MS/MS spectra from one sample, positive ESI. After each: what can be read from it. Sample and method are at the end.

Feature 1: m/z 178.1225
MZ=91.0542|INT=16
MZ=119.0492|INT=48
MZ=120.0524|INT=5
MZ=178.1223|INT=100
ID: Ion formula C11H16NO+; adduct and structure open. RT = 105 s.
Assigned peaks: 91.0542 C7H7+ (C4H9NO lost) | 119.0492 C8H7O+ (C3H9N lost) | 178.1223 C11H16NO+ (precursor)

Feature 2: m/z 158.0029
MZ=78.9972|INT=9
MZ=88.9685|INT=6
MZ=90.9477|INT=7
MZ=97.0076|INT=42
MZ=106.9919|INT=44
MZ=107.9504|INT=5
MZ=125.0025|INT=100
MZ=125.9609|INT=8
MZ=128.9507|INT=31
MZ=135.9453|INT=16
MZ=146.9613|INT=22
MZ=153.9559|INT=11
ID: Unassigned. RT = 108 s

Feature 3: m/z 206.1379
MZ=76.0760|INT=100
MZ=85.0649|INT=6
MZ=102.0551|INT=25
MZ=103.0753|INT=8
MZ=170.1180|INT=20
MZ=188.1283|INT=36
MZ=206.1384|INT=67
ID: [M+H]+, C9H19NO4, CC(C)(CO)C(O)C(=O)NCCCO, Dexpanthenol [level 2]. Belongs to Fatty Acyls. RT = 108 s.
Assigned peaks: 76.0760 C3H10NO+ | 85.0649 C5H9O+ | 102.0551 C4H8NO2+ | 103.0753 C5H11O2+ | 170.1180 C9H16NO2+ (2 H2O lost) | 188.1283 C9H18NO3+ (H2O lost) | 206.1384 C9H20NO4+ (precursor)

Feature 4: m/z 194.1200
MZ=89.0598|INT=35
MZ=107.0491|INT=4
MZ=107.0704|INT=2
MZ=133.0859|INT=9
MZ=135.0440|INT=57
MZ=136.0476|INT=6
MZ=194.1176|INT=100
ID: Ion formula C11H16NO2+; adduct and structure open. RT = 110 s.
Assigned peaks: 107.0491 C7H7O+ (C4H9NO lost) | 135.0440 C8H7O2+ (C3H9N lost) | 194.1176 C11H16NO2+ (precursor)

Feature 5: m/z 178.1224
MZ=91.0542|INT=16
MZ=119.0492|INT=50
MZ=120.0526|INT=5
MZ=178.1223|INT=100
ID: Ion formula C11H16NO+; adduct and structure open. RT = 110 s.
Assigned peaks: 91.0542 C7H7+ (C4H9NO lost) | 119.0492 C8H7O+ (C3H9N lost) | 178.1223 C11H16NO+ (precursor)

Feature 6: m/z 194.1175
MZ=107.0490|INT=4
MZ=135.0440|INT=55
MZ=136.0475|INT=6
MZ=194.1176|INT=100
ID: Ion formula C11H16NO2+; adduct and structure open. RT = 115 s.
Assigned peaks: 107.0490 C7H7O+ (C4H9NO lost) | 135.0440 C8H7O2+ (C3H9N lost) | 194.1176 C11H16NO2+ (precursor)

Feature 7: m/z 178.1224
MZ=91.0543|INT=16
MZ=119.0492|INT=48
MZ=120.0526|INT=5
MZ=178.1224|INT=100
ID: Ion formula C11H16NO+; adduct and structure open. RT = 116 s.
Assigned peaks: 91.0543 C7H7+ (C4H9NO lost) | 119.0492 C8H7O+ (C3H9N lost) | 178.1224 C11H16NO+ (precursor)

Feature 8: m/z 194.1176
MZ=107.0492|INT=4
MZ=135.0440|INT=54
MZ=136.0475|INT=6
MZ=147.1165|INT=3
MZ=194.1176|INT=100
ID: Ion formula C11H16NO2+; adduct and structure open. RT = 121 s.
Assigned peaks: 107.0492 C7H7O+ (C4H9NO lost) | 135.0440 C8H7O2+ (C3H9N lost) | 194.1176 C11H16NO2+ (precursor)

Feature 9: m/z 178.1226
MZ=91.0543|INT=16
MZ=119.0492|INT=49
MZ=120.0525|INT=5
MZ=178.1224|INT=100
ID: Ion formula C11H16NO+; adduct and structure open. RT = 122 s.
Assigned peaks: 91.0543 C7H7+ (C4H9NO lost) | 119.0492 C8H7O+ (C3H9N lost) | 178.1224 C11H16NO+ (precursor)

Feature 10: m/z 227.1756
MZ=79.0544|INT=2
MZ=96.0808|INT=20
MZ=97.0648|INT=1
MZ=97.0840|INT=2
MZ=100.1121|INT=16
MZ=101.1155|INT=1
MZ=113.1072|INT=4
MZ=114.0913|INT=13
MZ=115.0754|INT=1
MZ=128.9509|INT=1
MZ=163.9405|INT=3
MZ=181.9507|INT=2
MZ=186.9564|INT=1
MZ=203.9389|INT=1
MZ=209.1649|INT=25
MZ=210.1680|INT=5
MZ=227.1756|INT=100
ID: Ion formula C12H23N2O2+; adduct and structure open. RT = 123 s.
Assigned peaks: 79.0544 C6H7+ | 96.0808 C6H10N+ | 97.0648 C6H9O+ | 100.1121 C6H14N+ | 113.1072 C6H13N2+ | 114.0913 C6H12NO+ | 115.0754 C6H11O2+ | 209.1649 C12H21N2O+ (H2O lost) | 227.1756 C12H23N2O2+ (precursor)

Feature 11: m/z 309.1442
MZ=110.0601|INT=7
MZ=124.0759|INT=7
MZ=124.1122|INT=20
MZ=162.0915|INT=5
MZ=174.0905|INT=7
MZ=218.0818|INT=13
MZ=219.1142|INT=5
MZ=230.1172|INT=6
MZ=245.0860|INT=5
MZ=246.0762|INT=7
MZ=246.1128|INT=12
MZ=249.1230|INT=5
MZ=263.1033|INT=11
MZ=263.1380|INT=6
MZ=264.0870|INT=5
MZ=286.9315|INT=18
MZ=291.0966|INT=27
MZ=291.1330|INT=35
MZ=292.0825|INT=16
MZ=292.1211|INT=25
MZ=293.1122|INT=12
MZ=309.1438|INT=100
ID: Ion formula C15H21N2O5+; adduct and structure open. RT = 124 s.
Assigned peaks: 110.0601 C6H8NO+ | 124.0759 C7H10NO+ | 124.1122 C8H14N+ | 162.0915 C10H12NO+ | 174.0905 C11H12NO+ | 218.0818 C12H12NO3+ (C3H9NO2 lost) | 219.1142 C12H15N2O2+ (C3H6O3 lost) | 230.1172 C14H16NO2+ (CH5NO3 lost) | 246.0762 C13H12NO4+ (C2H9NO lost) | 246.1128 C14H16NO3+ (CH5NO2 lost) | 249.1230 C13H17N2O3+ (C2H4O2 lost) | 263.1033 C13H15N2O4+ (C2H6O lost) | 263.1380 C14H19N2O3+ (CH2O2 lost) | 264.0870 C13H14NO5+ (C2H7N lost) | 291.1330 C15H19N2O4+ (H2O lost) | 293.1122 C14H17N2O5+ (CH4 lost) | 309.1438 C15H21N2O5+ (precursor)

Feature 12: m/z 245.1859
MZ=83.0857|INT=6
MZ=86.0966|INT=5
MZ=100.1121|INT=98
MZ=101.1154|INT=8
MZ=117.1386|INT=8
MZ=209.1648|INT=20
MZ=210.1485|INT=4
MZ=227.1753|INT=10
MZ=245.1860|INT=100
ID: C12H25N2O3+; most likely C12H24N2O3 as [M+H]+. No structure assigned. RT = 125 s.
Assigned peaks: 83.0857 C6H11+ | 86.0966 C5H12N+ | 100.1121 C6H14N+ | 117.1386 C6H17N2+ | 209.1648 C12H21N2O+ (2 H2O lost) | 210.1485 C12H20NO2+ (H2O + NH3 lost) | 227.1753 C12H23N2O2+ (H2O lost) | 245.1860 C12H25N2O3+ (precursor)
Structure candidates for C12H24N2O3 [M+H]+, most likely first: 6-(6-aminohexylamino)-6-oxohexanoic acid, NCCCCCCNC(=O)CCCCC(=O)O (in silico): 0.22 | something else: 0.78

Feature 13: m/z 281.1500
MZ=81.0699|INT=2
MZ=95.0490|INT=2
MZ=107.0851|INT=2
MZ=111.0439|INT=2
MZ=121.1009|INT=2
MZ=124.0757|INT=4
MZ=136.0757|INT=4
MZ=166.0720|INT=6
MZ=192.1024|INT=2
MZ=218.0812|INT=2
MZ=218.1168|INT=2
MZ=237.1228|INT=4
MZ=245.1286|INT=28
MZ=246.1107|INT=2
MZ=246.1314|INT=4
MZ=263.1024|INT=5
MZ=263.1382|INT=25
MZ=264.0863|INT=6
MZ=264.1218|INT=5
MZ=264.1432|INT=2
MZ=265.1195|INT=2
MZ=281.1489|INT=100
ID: Ion formula C14H21N2O4+; adduct and structure open. RT = 126 s.
Assigned peaks: 81.0699 C6H9+ | 95.0490 C6H7O+ | 107.0851 C8H11+ | 111.0439 C6H7O2+ | 121.1009 C9H13+ | 124.0757 C7H10NO+ | 136.0757 C8H10NO+ | 192.1024 C11H14NO2+ (C3H7NO2 lost) | 218.0812 C12H12NO3+ (C2H9NO lost) | 218.1168 C13H16NO2+ (CH5NO2 lost) | 237.1228 C12H17N2O3+ (C2H4O lost) | 245.1286 C14H17N2O2+ (2 H2O lost) | 263.1382 C14H19N2O3+ (H2O lost) | 264.1218 C14H18NO4+ (NH3 lost) | 265.1195 C13H17N2O4+ (CH4 lost) | 281.1489 C14H21N2O4+ (precursor)

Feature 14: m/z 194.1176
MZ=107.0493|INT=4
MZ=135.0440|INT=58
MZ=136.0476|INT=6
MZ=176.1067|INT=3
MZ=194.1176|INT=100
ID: Ion formula C11H16NO2+; adduct and structure open. RT = 127 s.
Assigned peaks: 107.0493 C7H7O+ (C4H9NO lost) | 135.0440 C8H7O2+ (C3H9N lost) | 176.1067 C11H14NO+ (H2O lost) | 194.1176 C11H16NO2+ (precursor)

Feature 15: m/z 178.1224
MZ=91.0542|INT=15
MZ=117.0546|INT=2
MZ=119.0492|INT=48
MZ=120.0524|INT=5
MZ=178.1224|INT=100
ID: Ion formula C11H16NO+; adduct and structure open. RT = 128 s.
Assigned peaks: 91.0542 C7H7+ (C4H9NO lost) | 119.0492 C8H7O+ (C3H9N lost) | 178.1224 C11H16NO+ (precursor)

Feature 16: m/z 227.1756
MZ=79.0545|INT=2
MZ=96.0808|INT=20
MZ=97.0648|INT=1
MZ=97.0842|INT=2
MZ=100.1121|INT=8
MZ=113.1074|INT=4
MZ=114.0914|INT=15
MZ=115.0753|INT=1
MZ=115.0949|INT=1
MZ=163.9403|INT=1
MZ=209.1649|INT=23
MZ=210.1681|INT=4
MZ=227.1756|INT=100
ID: Ion formula C12H23N2O2+; adduct and structure open. RT = 128 s.
Assigned peaks: 79.0545 C6H7+ | 96.0808 C6H10N+ | 97.0648 C6H9O+ | 100.1121 C6H14N+ | 113.1074 C6H13N2+ | 114.0914 C6H12NO+ | 115.0753 C6H11O2+ | 209.1649 C12H21N2O+ (H2O lost) | 227.1756 C12H23N2O2+ (precursor)

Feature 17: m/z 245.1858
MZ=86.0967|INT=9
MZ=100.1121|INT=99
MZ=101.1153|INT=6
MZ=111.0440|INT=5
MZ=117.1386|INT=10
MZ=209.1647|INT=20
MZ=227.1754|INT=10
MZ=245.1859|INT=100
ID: C12H25N2O3+; most likely C12H24N2O3 as [M+H]+. No structure assigned. RT = 131 s.
Assigned peaks: 86.0967 C5H12N+ | 100.1121 C6H14N+ | 111.0440 C6H7O2+ | 117.1386 C6H17N2+ | 209.1647 C12H21N2O+ (2 H2O lost) | 227.1754 C12H23N2O2+ (H2O lost) | 245.1859 C12H25N2O3+ (precursor)
Structure candidates for C12H24N2O3 [M+H]+, most likely first: 6-(6-aminohexylamino)-6-oxohexanoic acid, NCCCCCCNC(=O)CCCCC(=O)O (in silico): 0.22 | something else: 0.78

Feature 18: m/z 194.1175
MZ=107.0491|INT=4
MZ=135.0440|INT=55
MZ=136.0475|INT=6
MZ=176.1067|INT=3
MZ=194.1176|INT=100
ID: Ion formula C11H16NO2+; adduct and structure open. RT = 133 s.
Assigned peaks: 107.0491 C7H7O+ (C4H9NO lost) | 135.0440 C8H7O2+ (C3H9N lost) | 176.1067 C11H14NO+ (H2O lost) | 194.1176 C11H16NO2+ (precursor)

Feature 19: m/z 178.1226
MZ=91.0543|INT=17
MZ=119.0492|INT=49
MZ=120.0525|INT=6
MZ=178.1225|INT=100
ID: Ion formula C11H16NO+; adduct and structure open. RT = 133 s.
Assigned peaks: 91.0543 C7H7+ (C4H9NO lost) | 119.0492 C8H7O+ (C3H9N lost) | 178.1225 C11H16NO+ (precursor)

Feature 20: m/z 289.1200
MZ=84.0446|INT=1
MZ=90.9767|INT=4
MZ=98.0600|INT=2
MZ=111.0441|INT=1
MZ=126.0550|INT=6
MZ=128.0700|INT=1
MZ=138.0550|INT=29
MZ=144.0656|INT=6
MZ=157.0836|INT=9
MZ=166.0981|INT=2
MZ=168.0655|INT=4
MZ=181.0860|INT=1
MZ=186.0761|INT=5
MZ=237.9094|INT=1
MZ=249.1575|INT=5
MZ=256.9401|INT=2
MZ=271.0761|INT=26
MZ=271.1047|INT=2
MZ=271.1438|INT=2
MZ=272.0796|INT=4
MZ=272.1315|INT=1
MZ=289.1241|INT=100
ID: Unassigned. RT = 134 s

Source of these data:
Source given for the study: environmental samples
Acquired on: Q Exactive
Preparation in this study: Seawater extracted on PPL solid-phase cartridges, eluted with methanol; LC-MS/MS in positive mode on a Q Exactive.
Run details: method: positive mode; material: seawater dissolved organic matter; extract: PPL solid-phase extraction
Title: Marine DOM Hawaii K-Bay Survey
Tags: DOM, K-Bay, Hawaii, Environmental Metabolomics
